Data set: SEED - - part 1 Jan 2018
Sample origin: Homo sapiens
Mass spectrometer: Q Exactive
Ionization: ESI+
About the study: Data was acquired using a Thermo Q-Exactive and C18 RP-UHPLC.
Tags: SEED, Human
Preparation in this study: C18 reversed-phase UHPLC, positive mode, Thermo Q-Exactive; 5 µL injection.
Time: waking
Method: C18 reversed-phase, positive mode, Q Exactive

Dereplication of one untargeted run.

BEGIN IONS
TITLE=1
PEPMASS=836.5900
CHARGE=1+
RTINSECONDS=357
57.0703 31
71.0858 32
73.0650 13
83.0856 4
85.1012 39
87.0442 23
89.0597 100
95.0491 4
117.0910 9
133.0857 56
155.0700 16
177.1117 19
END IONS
Ion C40H86NO16+, likely [M+NH4]+ of C40H82O16; structure open. Class: Organooxygen compounds. Confidence 0.91.
Assigned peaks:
- 177.1117: C8H17O4+
- 155.0700: C8H11O3+
- 133.0857: C6H13O3+
- 117.0910: C6H13O2+
- 95.0491: C6H7O+
- 89.0597: C4H9O2+
- 87.0442: C4H7O2+
- 85.1012: C6H13+
- 83.0856: C6H11+
- 73.0650: C4H9O+
- 71.0858: C5H11+
- 57.0703: C4H9+
Candidates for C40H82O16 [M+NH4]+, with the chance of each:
- CCCCCCCCCCOCCOCCOCCOCCOCCOCCOCCOCCOCCOCCOCCOCCOCCOCCOCCO: 0.48
- none of these: 0.52

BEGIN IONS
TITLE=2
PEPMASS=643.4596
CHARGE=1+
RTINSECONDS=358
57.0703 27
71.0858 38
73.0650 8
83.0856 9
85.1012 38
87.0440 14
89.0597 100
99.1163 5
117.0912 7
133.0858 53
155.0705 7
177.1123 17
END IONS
Ion C32H67O12+, likely [M+H]+ of C32H66O12; structure open. Class: Organooxygen compounds. Confidence 0.97.
Assigned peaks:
- 177.1123: C8H17O4+
- 155.0705: C8H11O3+
- 133.0858: C6H13O3+
- 117.0912: C6H13O2+
- 99.1163: C7H15+
- 89.0597: C4H9O2+
- 87.0440: C4H7O2+
- 85.1012: C6H13+
- 83.0856: C6H11+
- 73.0650: C4H9O+
- 71.0858: C5H11+
- 57.0703: C4H9+
Candidates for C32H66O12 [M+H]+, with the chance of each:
- CCCCCCCCCCOCCOCCOCCOCCOCCOCCOCCOCCOCCOCCOCCO: 0.49
- none of these: 0.51

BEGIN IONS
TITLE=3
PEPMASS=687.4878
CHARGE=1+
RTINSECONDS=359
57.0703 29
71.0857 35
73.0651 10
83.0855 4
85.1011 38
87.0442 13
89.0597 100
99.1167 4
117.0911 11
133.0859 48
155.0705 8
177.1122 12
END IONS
Ion C34H71O13+, likely [M+H]+ of C34H70O13; structure open. Class: Organooxygen compounds. Confidence 0.95.
Assigned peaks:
- 177.1122: C8H17O4+
- 155.0705: C8H11O3+
- 133.0859: C6H13O3+
- 117.0911: C6H13O2+
- 99.1167: C7H15+
- 89.0597: C4H9O2+
- 87.0442: C4H7O2+
- 85.1011: C6H13+
- 83.0855: C6H11+
- 73.0651: C4H9O+
- 71.0857: C5H11+
- 57.0703: C4H9+
Candidates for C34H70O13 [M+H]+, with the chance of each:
- CCCCCCCCCCOCCOCCOCCOCCOCCOCCOCCOCCOCCOCCOCCOCCO: 0.48
- none of these: 0.52

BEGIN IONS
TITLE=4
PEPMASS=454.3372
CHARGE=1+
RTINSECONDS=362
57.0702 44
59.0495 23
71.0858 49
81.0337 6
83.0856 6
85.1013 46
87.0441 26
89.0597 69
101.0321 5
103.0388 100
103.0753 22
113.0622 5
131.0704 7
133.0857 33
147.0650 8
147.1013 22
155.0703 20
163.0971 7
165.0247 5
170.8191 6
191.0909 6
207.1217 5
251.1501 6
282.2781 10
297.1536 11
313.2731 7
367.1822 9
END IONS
Ion C22H48NO8+, likely [M+NH4]+ of C22H44O8; structure open. Class: Carboxylic acids and derivatives. Confidence 0.98.
Assigned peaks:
- 313.2731: C19H37O3+
- 297.1536: C12H25O8+
- 207.1217: C9H19O5+
- 191.0909: C8H15O5+
- 163.0971: C7H15O4+
- 155.0703: C8H11O3+
- 147.1013: C7H15O3+
- 147.0650: C6H11O4+
- 133.0857: C6H13O3+
- 131.0704: C6H11O3+
- 103.0753: C5H11O2+
- 103.0388: C4H7O3+
- 89.0597: C4H9O2+
- 87.0441: C4H7O2+
- 85.1013: C6H13+
- 83.0856: C6H11+
- 81.0337: C5H5O+
- 71.0858: C5H11+
- 59.0495: C3H7O+
- 57.0702: C4H9+
Candidates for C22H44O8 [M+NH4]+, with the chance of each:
- CCCCCCCCCCOCCOCCOCCOCCOCCOCC(=O)O: 0.24
- none of these: 0.76

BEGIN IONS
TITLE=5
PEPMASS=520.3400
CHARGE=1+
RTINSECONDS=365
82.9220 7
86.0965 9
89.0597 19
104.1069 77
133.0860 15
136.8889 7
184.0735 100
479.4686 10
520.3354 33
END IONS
LPC 18:2, C26H50NO7P, [M+H]+; lysophosphatidylcholine by its class-specific fragments.
Assigned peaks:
- 520.3354: C26H51NO7P+ precursor
- 184.0735: C5H15NO4P+
- 104.1069: C5H14NO+
- 86.0965: C5H12N+

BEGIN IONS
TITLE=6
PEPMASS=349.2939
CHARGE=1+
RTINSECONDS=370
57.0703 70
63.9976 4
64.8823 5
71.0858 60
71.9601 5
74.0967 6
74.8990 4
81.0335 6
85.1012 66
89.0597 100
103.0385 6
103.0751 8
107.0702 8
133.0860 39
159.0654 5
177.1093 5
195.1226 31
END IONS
The ion is C19H41O5+. Class: Organooxygen compounds. Confidence 1.00.
Assigned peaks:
- 195.1226: C8H19O5+
- 107.0702: C4H11O3+
- 103.0751: C5H11O2+
- 103.0385: C4H7O3+
- 85.1012: C6H13+
- 81.0335: C5H5O+
- 71.0858: C5H11+
- 57.0703: C4H9+

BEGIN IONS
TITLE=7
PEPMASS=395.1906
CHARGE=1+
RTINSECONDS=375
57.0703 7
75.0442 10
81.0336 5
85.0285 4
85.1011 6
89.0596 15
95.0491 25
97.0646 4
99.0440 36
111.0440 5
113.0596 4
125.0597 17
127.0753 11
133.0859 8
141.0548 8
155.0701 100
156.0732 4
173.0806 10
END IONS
Ion C17H31O10+, likely [M+H]+ of C17H30O10; structure open. Confidence 0.79.
Assigned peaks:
- 173.0806: C8H13O4+
- 155.0701: C8H11O3+
- 141.0548: C7H9O3+
- 133.0859: C6H13O3+
- 127.0753: C7H11O2+
- 125.0597: C7H9O2+
- 113.0596: C6H9O2+
- 111.0440: C6H7O2+
- 99.0440: C5H7O2+
- 97.0646: C6H9O+
- 95.0491: C6H7O+
- 89.0596: C4H9O2+
- 85.1011: C6H13+
- 85.0285: C4H5O2+
- 81.0336: C5H5O+
- 75.0442: C3H7O2+
- 57.0703: C4H9+
Candidates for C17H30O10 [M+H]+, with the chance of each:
- COCC1OC(OC2C3COC(O3)C(OC)C2OC)C(OC)C(OC)C1O (in silico): 0.10
- COCC1OC(OC2C3COC(O3)C(O)C2OC)C(OC)C(OC)C1OC (in silico): 0.03
- COCC1OC(OC2C=C(OC)C(O)OC2CO)C(OC)C(OC)C1OC: 0.03
- COCC1OC(OC2C3COC(O3)C(OC)C2OC)C(O)C(OC)C1OC (in silico): 0.03
- none of these: 0.81

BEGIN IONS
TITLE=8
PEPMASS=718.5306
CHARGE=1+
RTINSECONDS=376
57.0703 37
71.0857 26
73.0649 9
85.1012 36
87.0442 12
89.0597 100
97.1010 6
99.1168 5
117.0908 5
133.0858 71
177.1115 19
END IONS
Ion C35H76NO13+, likely [M+NH4]+ of C35H72O13; structure open. Class: Organooxygen compounds. Confidence 0.99.
Assigned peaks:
- 177.1115: C8H17O4+
- 133.0858: C6H13O3+
- 117.0908: C6H13O2+
- 99.1168: C7H15+
- 97.1010: C7H13+
- 89.0597: C4H9O2+
- 87.0442: C4H7O2+
- 85.1012: C6H13+
- 73.0649: C4H9O+
- 71.0857: C5H11+
- 57.0703: C4H9+
Candidates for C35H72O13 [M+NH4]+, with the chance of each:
- CCCCCCCCCCCOCCOCCOCCOCCOCCOCCOCCOCCOCCOCCOCCOCCO: 0.48
- none of these: 0.52

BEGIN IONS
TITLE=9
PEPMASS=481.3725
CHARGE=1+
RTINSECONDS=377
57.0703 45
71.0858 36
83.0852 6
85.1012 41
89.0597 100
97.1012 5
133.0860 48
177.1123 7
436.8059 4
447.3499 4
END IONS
Ion C25H53O8+, likely [M+H]+ of C25H52O8; structure open. Class: Organooxygen compounds. Confidence 0.96.
Assigned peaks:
- 177.1123: C8H17O4+
- 133.0860: C6H13O3+
- 97.1012: C7H13+
- 89.0597: C4H9O2+
- 85.1012: C6H13+
- 83.0852: C6H11+
- 71.0858: C5H11+
- 57.0703: C4H9+
Candidates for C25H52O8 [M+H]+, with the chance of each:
- CCCCCCCCCCCOCCOCCOCCOCCOCCOCCOCCO: 0.30
- none of these: 0.70

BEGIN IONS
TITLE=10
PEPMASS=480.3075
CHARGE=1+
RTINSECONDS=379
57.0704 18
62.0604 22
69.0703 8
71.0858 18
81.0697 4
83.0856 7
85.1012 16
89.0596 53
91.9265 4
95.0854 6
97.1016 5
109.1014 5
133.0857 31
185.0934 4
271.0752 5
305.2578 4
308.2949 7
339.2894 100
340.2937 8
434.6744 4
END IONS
Level 3: LPE 18:1 | C23H46NO7P | [M+H]+. Double-bond position and branching are not determined.
Assigned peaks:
- 339.2894: C21H39O3+
- 308.2949: C20H38NO+
- 185.0934: C6H18O4P+
- 133.0857: C6H13O3+
- 109.1014: C8H13+
- 97.1016: C7H13+
- 95.0854: C7H11+
- 89.0596: C4H9O2+
- 85.1012: C6H13+
- 83.0856: C6H11+
- 81.0697: C6H9+
- 71.0858: C5H11+
- 69.0703: C5H9+
- 62.0604: C2H8NO+
- 57.0704: C4H9+

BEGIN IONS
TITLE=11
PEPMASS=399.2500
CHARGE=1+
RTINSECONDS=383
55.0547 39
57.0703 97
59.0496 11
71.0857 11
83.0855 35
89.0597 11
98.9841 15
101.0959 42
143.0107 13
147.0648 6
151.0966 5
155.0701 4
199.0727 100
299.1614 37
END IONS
C18H39O7P, seen as [M+H]+; assigned to Tri(butoxyethyl)phosphate, CCCCOCCOP(=O)(OCCOCCCC)OCCOCCCC. Class: Organic phosphoric acids and derivatives. Confidence 0.96.
Assigned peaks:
- 299.1614: C12H28O6P+
- 199.0727: C6H16O5P+
- 155.0701: C8H11O3+
- 151.0966: C6H15O4+
- 147.0648: C6H11O4+
- 143.0107: C2H8O5P+
- 101.0959: C6H13O+
- 98.9841: H4O4P+
- 89.0597: C4H9O2+
- 83.0855: C6H11+
- 71.0857: C5H11+
- 59.0496: C3H7O+
- 57.0703: C4H9+
- 55.0547: C4H7+
Candidates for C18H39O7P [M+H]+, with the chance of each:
- Tri(butoxyethyl)phosphate, CCCCOCCOP(=O)(OCCOCCCC)OCCOCCCC: 0.96
- none of these: 0.04

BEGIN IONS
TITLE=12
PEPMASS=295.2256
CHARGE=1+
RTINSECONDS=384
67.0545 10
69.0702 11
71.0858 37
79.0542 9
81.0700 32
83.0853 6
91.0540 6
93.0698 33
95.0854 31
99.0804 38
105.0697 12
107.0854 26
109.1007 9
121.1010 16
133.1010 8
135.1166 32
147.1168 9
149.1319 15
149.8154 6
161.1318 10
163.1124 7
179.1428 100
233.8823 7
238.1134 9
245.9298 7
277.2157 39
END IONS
C18H30O3, seen as [M+H]+: FA 18:3;O. Class: fatty acid.
Assigned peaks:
- 277.2157: C18H29O2+ (H2O lost)
- 179.1428: C12H19O+
- 163.1124: C11H15O+
- 161.1318: C12H17+
- 149.1319: C11H17+
- 147.1168: C11H15+
- 135.1166: C10H15+
- 133.1010: C10H13+
- 121.1010: C9H13+
- 109.1007: C8H13+
- 107.0854: C8H11+
- 105.0697: C8H9+
- 99.0804: C6H11O+
- 95.0854: C7H11+
- 93.0698: C7H9+
- 91.0540: C7H7+
- 83.0853: C6H11+
- 81.0700: C6H9+
- 79.0542: C6H7+
- 71.0858: C5H11+
- 69.0702: C5H9+
- 67.0545: C5H7+

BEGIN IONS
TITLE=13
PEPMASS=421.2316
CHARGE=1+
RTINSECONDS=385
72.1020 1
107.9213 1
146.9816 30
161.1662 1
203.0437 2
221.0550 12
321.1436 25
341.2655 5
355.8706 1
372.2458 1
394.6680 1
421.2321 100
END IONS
Ion C18H39NaO7P+, likely [M+Na]+ of C18H39O7P; structure open. Class: Organic phosphoric acids and derivatives. Confidence 0.98.
Assigned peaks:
- 421.2321: C18H39NaO7P+ precursor
- 341.2655: C18H38NaO4+ (HPO3 lost)
- 321.1436: C12H27NaO6P+
- 221.0550: C6H15NaO5P+
- 203.0437: C6H13NaO4P+
- 146.9816: C2H5NaO4P+
Candidates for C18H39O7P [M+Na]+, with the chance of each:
- Tri(butoxyethyl)phosphate, CCCCOCCOP(=O)(OCCOCCCC)OCCOCCCC: 0.17
- none of these: 0.83

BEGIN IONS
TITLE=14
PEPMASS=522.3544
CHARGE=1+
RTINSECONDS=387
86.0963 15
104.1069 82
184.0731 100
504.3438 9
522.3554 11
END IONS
Lipid: LPC 18:1 (C26H52NO7P, [M+H]+).
Assigned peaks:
- 522.3554: C26H53NO7P+ precursor
- 504.3438: C26H51NO6P+ (H2O lost)
- 184.0731: C5H15NO4P+
- 104.1069: C5H14NO+
- 86.0963: C5H12N+

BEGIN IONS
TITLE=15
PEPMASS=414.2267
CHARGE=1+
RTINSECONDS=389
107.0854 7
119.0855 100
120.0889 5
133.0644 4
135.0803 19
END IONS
The ion is C24H32NO5+. Confidence 0.96.
Assigned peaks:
- 135.0803: C9H11O+
- 133.0644: C9H9O+
- 119.0855: C9H11+
- 107.0854: C8H11+

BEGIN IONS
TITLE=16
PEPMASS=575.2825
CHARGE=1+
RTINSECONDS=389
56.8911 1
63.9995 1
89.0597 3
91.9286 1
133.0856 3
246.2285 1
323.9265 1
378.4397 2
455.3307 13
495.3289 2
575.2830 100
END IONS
Unknown.

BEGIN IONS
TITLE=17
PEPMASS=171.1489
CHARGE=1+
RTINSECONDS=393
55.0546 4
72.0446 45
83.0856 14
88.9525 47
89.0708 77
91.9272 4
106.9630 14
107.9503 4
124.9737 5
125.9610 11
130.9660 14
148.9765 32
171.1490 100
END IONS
The ion is C9H19N2O+. Confidence 0.96.
Assigned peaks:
- 171.1490: C9H19N2O+ precursor
- 89.0708: C3H9N2O+ (C6H10 lost)
- 83.0856: C6H11+ (C3H8N2O lost)
- 72.0446: C3H6NO+ (C6H13N lost)
- 55.0546: C4H7+
Candidates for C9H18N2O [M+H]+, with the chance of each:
- 3-Cyclohexyl-1,1-dimethylurea, CN(C)C(=O)NC1CCCCC1: 0.37
- none of these: 0.63

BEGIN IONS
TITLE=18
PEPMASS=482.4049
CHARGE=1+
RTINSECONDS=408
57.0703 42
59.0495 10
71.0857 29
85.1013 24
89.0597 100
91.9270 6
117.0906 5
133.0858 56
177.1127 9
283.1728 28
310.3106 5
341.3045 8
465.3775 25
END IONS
Ion C25H56NO7+, likely [M+NH4]+ of C25H52O7; structure open. Class: Organooxygen compounds. Confidence 0.97.
Assigned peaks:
- 465.3775: C25H53O7+ (NH3 lost)
- 117.0906: C6H13O2+
- 85.1013: C6H13+
- 71.0857: C5H11+
- 59.0495: C3H7O+
- 57.0703: C4H9+
Candidates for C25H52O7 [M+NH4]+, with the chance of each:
- CCCCCCCCCCCCCOCCOCCOCCOCCOCCOCCO: 0.30
- CC(C)CCCCCCCCCCOCCOCCOCCOCCOCCOCCO: 0.11
- none of these: 0.59
